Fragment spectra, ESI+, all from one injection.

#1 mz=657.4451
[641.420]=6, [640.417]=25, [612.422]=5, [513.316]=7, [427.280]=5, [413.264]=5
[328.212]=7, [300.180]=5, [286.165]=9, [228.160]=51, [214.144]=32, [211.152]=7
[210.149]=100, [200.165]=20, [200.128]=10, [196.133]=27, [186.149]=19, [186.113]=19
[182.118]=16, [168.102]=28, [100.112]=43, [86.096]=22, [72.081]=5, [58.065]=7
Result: C33H61N4O9+; most likely C33H57N3O9 as [M+NH4]+. No structure assigned. Class: Peptidomimetics. Retention time: 438 s.
Fragment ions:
- m/z 640.417 C33H58N3O9+
- m/z 612.422 C32H58N3O8+
- m/z 513.316 C26H45N2O8+
- m/z 427.280 C22H39N2O6+
- m/z 413.264 C21H37N2O6+
- m/z 328.212 C17H30NO5+
- m/z 300.180 C15H26NO5+
- m/z 286.165 C14H24NO5+
- m/z 228.160 C12H22NO3+
- m/z 214.144 C11H20NO3+
- m/z 210.149 C12H20NO2+
- m/z 200.165 C11H22NO2+
- m/z 200.128 C10H18NO3+
- m/z 196.133 C11H18NO2+
- m/z 186.149 C10H20NO2+
- m/z 186.113 C9H16NO3+
- m/z 182.118 C10H16NO2+
- m/z 168.102 C9H14NO2+
- m/z 100.112 C6H14N+
- m/z 86.096 C5H12N+
- m/z 72.081 C4H10N+
- m/z 58.065 C3H8N+
Structure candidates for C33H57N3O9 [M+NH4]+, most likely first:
- Enniatin B, CC(C)C1OC(=O)C(C(C)C)N(C)C(=O)C(C(C)C)OC(=O)C(C(C)C)N(C)C(=O)C(C(C)C)OC(=O)C(C(C)C)N(C)C1=O, p=0.13
- CCC(C)C1C(=O)OC(C(C)C)C(=O)N(C)C(C(C)C)C(=O)OC(C(C)C)C(=O)N(C)C(CC)C(=O)OC(C(C)C)C(=O)N1C (in silico), p=0.04
- CCC(C)C1C(=O)OC(C(C)C)C(=O)N(C)C(C(C)CC)C(=O)OC(C(C)C)C(=O)N(C)C(C)C(=O)OC(C(C)C)C(=O)N1C, p=0.04
- none of these, p=0.79

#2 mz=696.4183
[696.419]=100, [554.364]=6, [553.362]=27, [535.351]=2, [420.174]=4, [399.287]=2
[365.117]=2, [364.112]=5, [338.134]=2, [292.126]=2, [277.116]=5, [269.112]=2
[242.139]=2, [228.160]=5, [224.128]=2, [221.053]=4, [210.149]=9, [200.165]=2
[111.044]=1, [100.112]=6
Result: C37H59N3NaO8+; most likely C37H59N3O8 as [M+Na]+. No structure assigned. Retention time: 439 s.
Fragment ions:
- m/z 696.419 C37H59N3NaO8+ precursor
- m/z 420.174 C18H27N3NaO7+
- m/z 292.126 C12H19N3NaO4+
- m/z 277.116 C12H18N2NaO4+
- m/z 269.112 C10H18N2NaO5+
- m/z 242.139 C12H20NO4+
- m/z 228.160 C12H22NO3+
- m/z 224.128 C12H18NO3+
- m/z 221.053 C8H10N2NaO4+
- m/z 210.149 C12H20NO2+
- m/z 200.165 C11H22NO2+
- m/z 111.044 C6H7O2+
- m/z 100.112 C6H14N+
Structure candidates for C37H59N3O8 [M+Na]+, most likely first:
- Fusaristatin B, C=C1NC(=O)C(C)C(CCC(C)C(=O)C=CC(C)=CCCC(C)CCCCCC)OC(=O)C(CCCC(=O)O)NC(=O)C(C)CNC1=O, p=0.49
- none of these, p=0.51

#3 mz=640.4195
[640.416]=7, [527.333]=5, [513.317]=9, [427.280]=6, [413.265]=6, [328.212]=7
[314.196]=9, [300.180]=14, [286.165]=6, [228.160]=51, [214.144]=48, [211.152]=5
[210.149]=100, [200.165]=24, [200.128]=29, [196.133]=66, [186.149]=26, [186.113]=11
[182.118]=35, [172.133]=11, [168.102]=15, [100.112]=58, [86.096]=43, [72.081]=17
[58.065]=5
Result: Composition C33H58N3O9+; not identified further. Class: Peptidomimetics. Possibly an in-source product of scan 1. Retention time: 439 s.
Fragment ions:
- m/z 640.416 C33H58N3O9+ precursor
- m/z 527.333 C27H47N2O8+
- m/z 513.317 C26H45N2O8+
- m/z 427.280 C22H39N2O6+
- m/z 413.265 C21H37N2O6+
- m/z 328.212 C17H30NO5+
- m/z 314.196 C16H28NO5+
- m/z 300.180 C15H26NO5+
- m/z 286.165 C14H24NO5+
- m/z 228.160 C12H22NO3+
- m/z 214.144 C11H20NO3+
- m/z 210.149 C12H20NO2+
- m/z 200.165 C11H22NO2+
- m/z 200.128 C10H18NO3+
- m/z 196.133 C11H18NO2+
- m/z 186.149 C10H20NO2+
- m/z 186.113 C9H16NO3+
- m/z 182.118 C10H16NO2+
- m/z 172.133 C9H18NO2+
- m/z 168.102 C9H14NO2+
- m/z 100.112 C6H14N+
- m/z 86.096 C5H12N+
- m/z 72.081 C4H10N+
- m/z 58.065 C3H8N+

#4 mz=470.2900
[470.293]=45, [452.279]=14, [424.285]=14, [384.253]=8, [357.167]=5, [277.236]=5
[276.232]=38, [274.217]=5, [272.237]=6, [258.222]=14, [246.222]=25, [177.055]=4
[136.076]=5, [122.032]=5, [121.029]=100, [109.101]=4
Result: Best ion formula, uncertain: C28H40NO5+. Retention time: 441 s.
Fragment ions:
- m/z 470.293 C28H40NO5+ precursor
- m/z 452.279 C28H38NO4+
- m/z 424.285 C27H38NO3+
- m/z 384.253 C24H34NO3+
- m/z 276.232 C18H30NO+
- m/z 274.217 C18H28NO+
- m/z 272.237 C19H30N+
- m/z 258.222 C18H28N+
- m/z 246.222 C17H28N+
- m/z 177.055 C10H9O3+
- m/z 136.076 C8H10NO+
- m/z 121.029 C7H5O2+
- m/z 109.101 C8H13+

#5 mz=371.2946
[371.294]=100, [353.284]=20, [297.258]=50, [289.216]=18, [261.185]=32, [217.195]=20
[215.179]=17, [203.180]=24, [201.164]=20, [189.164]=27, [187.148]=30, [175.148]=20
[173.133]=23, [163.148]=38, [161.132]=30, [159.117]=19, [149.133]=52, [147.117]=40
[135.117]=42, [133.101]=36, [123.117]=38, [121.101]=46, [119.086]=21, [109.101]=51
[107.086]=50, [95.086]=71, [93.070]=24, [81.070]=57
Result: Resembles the [M+H-H2O]+ spectrum of Beta-Boswellic acid (CC1CCC2(C)CCC3(C)C(=CCC4C5(C)CCC(O)C(C)(C(=O)O)C5CCC43C)C2C1C, m/z 439.3571); the precursor differs by -C5H8. Ion formula C25H39O2+. Treat the relationship as a lead only. Retention time: 442 s.
Fragment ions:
- m/z 371.294 C25H39O2+ precursor
- m/z 261.185 C17H25O2+
- m/z 217.195 C16H25+
- m/z 215.179 C16H23+
- m/z 203.180 C15H23+
- m/z 201.164 C15H21+
- m/z 189.164 C14H21+
- m/z 187.148 C14H19+
- m/z 175.148 C13H19+
- m/z 173.133 C13H17+
- m/z 163.148 C12H19+
- m/z 161.132 C12H17+
- m/z 159.117 C12H15+
- m/z 149.133 C11H17+
- m/z 147.117 C11H15+
- m/z 135.117 C10H15+
- m/z 133.101 C10H13+
- m/z 123.117 C9H15+
- m/z 119.086 C9H11+
- m/z 109.101 C8H13+
- m/z 107.086 C8H11+
- m/z 95.086 C7H11+
- m/z 93.070 C7H9+
- m/z 81.070 C6H9+

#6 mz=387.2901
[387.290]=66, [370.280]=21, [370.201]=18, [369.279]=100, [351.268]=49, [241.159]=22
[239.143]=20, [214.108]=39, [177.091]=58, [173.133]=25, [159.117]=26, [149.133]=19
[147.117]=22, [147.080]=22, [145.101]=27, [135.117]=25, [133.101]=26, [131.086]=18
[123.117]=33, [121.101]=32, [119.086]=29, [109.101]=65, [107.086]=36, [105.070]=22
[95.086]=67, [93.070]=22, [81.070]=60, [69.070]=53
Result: Composition C25H39O3+; not identified further. Retention time: 443 s.
Fragment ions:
- m/z 387.290 C25H39O3+ precursor
- m/z 369.279 C25H37O2+
- m/z 351.268 C25H35O+
- m/z 241.159 C17H21O+
- m/z 177.091 C11H13O2+
- m/z 173.133 C13H17+
- m/z 159.117 C12H15+
- m/z 149.133 C11H17+
- m/z 147.117 C11H15+
- m/z 147.080 C10H11O+
- m/z 145.101 C11H13+
- m/z 135.117 C10H15+
- m/z 133.101 C10H13+
- m/z 131.086 C10H11+
- m/z 123.117 C9H15+
- m/z 119.086 C9H11+
- m/z 109.101 C8H13+
- m/z 107.086 C8H11+
- m/z 105.070 C8H9+
- m/z 95.086 C7H11+
- m/z 93.070 C7H9+
- m/z 81.070 C6H9+
- m/z 69.070 C5H9+
Structure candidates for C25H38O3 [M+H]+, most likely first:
- 6-epi-ophiobolin C, CC(C)=CCCC(C)C1CCC2(C)CC3C(C(=O)CC3(C)O)C(C=O)=CCC12, p=0.28
- none of these, p=0.72

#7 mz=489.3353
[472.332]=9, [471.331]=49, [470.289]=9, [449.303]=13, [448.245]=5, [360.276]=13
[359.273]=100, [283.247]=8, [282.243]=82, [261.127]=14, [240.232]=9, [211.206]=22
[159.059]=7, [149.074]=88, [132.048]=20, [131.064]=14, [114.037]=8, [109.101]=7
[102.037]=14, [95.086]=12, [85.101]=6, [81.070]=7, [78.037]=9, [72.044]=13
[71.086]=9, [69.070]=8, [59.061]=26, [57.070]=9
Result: C25H49N2O5S+; most likely C25H48N2O5S as [M+H]+. No structure assigned. Class: Fatty Acyls. Retention time: 445 s.
Fragment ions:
- m/z 449.303 C22H45N2O5S+
- m/z 359.273 C19H39N2O2S+
- m/z 282.243 C17H32NO2+
- m/z 240.232 C15H30NO+
- m/z 211.206 C14H27O+
- m/z 159.059 C6H11N2OS+
- m/z 149.074 C5H13N2OS+
- m/z 132.048 C5H10NOS+
- m/z 131.064 C5H11N2S+
- m/z 114.037 C5H8NS+
- m/z 109.101 C8H13+
- m/z 102.037 C4H8NS+
- m/z 95.086 C7H11+
- m/z 85.101 C6H13+
- m/z 81.070 C6H9+
- m/z 78.037 C2H8NS+
- m/z 72.044 C3H6NO+
- m/z 71.086 C5H11+
- m/z 69.070 C5H9+
- m/z 59.061 C2H7N2+
- m/z 57.070 C4H9+
Structure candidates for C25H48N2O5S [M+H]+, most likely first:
- CCCCCCCCCCCCCC(=O)SCCNC(=O)CCNC(=O)C(O)C(C)(C)CO (in silico), p=0.12
- none of these, p=0.88

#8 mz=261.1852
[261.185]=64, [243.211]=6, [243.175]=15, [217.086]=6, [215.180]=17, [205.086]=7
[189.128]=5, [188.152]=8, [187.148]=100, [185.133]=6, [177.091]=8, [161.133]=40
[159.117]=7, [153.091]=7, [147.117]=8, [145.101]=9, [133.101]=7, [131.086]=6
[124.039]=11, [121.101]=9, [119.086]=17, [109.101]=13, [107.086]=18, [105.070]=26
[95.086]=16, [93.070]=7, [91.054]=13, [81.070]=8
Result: Composition C17H25O2+; not identified further. Co-elutes with scan 5, which gives this ion as a fragment: possibly formed in the source. Retention time: 445 s.
Fragment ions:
- m/z 261.185 C17H25O2+ precursor
- m/z 243.175 C17H23O+
- m/z 215.180 C16H23+
- m/z 189.128 C13H17O+
- m/z 187.148 C14H19+
- m/z 185.133 C14H17+
- m/z 177.091 C11H13O2+
- m/z 161.133 C12H17+
- m/z 159.117 C12H15+
- m/z 153.091 C9H13O2+
- m/z 147.117 C11H15+
- m/z 145.101 C11H13+
- m/z 133.101 C10H13+
- m/z 131.086 C10H11+
- m/z 119.086 C9H11+
- m/z 109.101 C8H13+
- m/z 107.086 C8H11+
- m/z 105.070 C8H9+
- m/z 95.086 C7H11+
- m/z 93.070 C7H9+
- m/z 91.054 C7H7+
- m/z 81.070 C6H9+

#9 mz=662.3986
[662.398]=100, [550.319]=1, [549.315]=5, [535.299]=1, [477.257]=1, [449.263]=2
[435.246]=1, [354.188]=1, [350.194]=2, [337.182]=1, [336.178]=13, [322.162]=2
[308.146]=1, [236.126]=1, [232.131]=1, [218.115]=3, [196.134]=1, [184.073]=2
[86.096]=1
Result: Composition C33H57N3NaO9+; not identified further. Class: Peptidomimetics. Retention time: 445 s.
Fragment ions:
- m/z 662.398 C33H57N3NaO9+ precursor
- m/z 477.257 C23H38N2NaO7+
- m/z 449.263 C22H38N2NaO6+
- m/z 435.246 C21H36N2NaO6+
- m/z 236.126 C11H19NNaO3+
- m/z 232.131 C12H19NNaO2+
- m/z 218.115 C11H17NNaO2+
- m/z 196.134 C11H18NO2+
- m/z 184.073 C10H11NNaO+
- m/z 86.096 C5H12N+

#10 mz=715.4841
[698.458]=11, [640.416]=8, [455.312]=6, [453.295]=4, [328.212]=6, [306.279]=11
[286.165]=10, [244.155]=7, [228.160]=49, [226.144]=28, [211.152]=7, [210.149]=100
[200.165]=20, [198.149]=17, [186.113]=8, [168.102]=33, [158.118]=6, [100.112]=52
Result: C36H67N4O10+; most likely C36H63N3O10 as [M+NH4]+. No structure assigned. Class: Peptidomimetics. Retention time: 447 s.
Fragment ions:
- m/z 698.458 C36H64N3O10+
- m/z 640.416 C33H58N3O9+
- m/z 455.312 C24H43N2O6+
- m/z 453.295 C24H41N2O6+
- m/z 328.212 C17H30NO5+
- m/z 306.279 C20H36NO+
- m/z 286.165 C14H24NO5+
- m/z 244.155 C12H22NO4+
- m/z 228.160 C12H22NO3+
- m/z 226.144 C12H20NO3+
- m/z 210.149 C12H20NO2+
- m/z 200.165 C11H22NO2+
- m/z 198.149 C11H20NO2+
- m/z 186.113 C9H16NO3+
- m/z 168.102 C9H14NO2+
- m/z 158.118 C8H16NO2+
- m/z 100.112 C6H14N+

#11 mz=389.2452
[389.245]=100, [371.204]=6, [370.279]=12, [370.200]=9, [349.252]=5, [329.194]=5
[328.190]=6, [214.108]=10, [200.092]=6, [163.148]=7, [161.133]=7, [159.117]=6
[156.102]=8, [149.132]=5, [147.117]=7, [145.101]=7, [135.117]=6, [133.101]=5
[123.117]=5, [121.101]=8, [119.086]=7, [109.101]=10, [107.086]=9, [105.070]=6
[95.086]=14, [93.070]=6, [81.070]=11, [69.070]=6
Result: Composition C25H34NaO2+; not identified further. Class: Prenol lipids. This ion alone may not settle the call. Retention time: 451 s.
Fragment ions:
- m/z 389.245 C25H34NaO2+ precursor
- m/z 349.252 C25H33O+
- m/z 163.148 C12H19+
- m/z 161.133 C12H17+
- m/z 159.117 C12H15+
- m/z 149.132 C11H17+
- m/z 147.117 C11H15+
- m/z 145.101 C11H13+
- m/z 135.117 C10H15+
- m/z 133.101 C10H13+
- m/z 123.117 C9H15+
- m/z 119.086 C9H11+
- m/z 109.101 C8H13+
- m/z 107.086 C8H11+
- m/z 105.070 C8H9+
- m/z 95.086 C7H11+
- m/z 93.070 C7H9+
- m/z 81.070 C6H9+
- m/z 69.070 C5H9+

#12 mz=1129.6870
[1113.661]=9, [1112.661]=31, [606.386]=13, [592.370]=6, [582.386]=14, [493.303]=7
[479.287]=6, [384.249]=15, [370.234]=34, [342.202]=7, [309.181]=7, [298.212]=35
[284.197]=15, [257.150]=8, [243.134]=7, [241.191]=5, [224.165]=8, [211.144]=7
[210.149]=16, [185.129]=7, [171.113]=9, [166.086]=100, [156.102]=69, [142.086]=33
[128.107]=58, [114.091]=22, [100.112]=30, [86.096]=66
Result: C56H93N10O14+; most likely C56H89N9O14 as [M+NH4]+. No structure assigned. Class: Peptidomimetics. Retention time: 455 s.
Fragment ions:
- m/z 1113.661 C55H89N10O14+
- m/z 1112.661 C56H90N9O14+
- m/z 384.249 C19H34N3O5+
- m/z 370.234 C18H32N3O5+
- m/z 342.202 C16H28N3O5+
- m/z 309.181 C16H25N2O4+
- m/z 298.212 C15H28N3O3+
- m/z 284.197 C14H26N3O3+
- m/z 257.150 C12H21N2O4+
- m/z 243.134 C11H19N2O4+
- m/z 241.191 C13H25N2O2+
- m/z 224.165 C13H22NO2+
- m/z 211.144 C11H19N2O2+
- m/z 210.149 C12H20NO2+
- m/z 185.129 C9H17N2O2+
- m/z 171.113 C8H15N2O2+
- m/z 166.086 C9H12NO2+
- m/z 156.102 C8H14NO2+
- m/z 142.086 C7H12NO2+
- m/z 128.107 C7H14NO+
- m/z 114.091 C6H12NO+
- m/z 100.112 C6H14N+
- m/z 86.096 C5H12N+

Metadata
Sample origin: Alternaria
Mass spectrometer: Q Exactive
Study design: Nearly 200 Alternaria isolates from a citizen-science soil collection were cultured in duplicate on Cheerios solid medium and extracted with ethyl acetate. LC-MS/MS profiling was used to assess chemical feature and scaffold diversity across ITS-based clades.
Extract: ethyl acetate
Material: fungal culture extract
Method: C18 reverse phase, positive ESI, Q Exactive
Time: 3 weeks
Study: Chemical and Genetic Fungal Diversity
